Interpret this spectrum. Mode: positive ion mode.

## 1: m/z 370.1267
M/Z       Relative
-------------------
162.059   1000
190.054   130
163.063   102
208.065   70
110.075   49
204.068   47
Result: C16H21FN3O4S+ fits the precursor and fragments; [M+H]+ of C16H20FN3O4S. Structure not assigned. Observed at 2.7 min.
Peak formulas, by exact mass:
  162.059 = C6H12NO2S+
  190.054 = C7H12NO3S+
  208.065 = C7H14NO4S+

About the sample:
Source: Mus musculus
Acquired on: impact
Preparation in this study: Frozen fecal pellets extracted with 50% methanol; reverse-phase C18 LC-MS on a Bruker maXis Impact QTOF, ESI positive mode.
Treatment: uninfected control
Latitude and longitude as deposited: 32.84 N, 117.26 W
Infection phase: post
Extract: 50% methanol
Time: day 28 post-infection
Material: feces
Health: healthy
Method: LC-MS C18 positive ESI, maXis Impact
MassIVE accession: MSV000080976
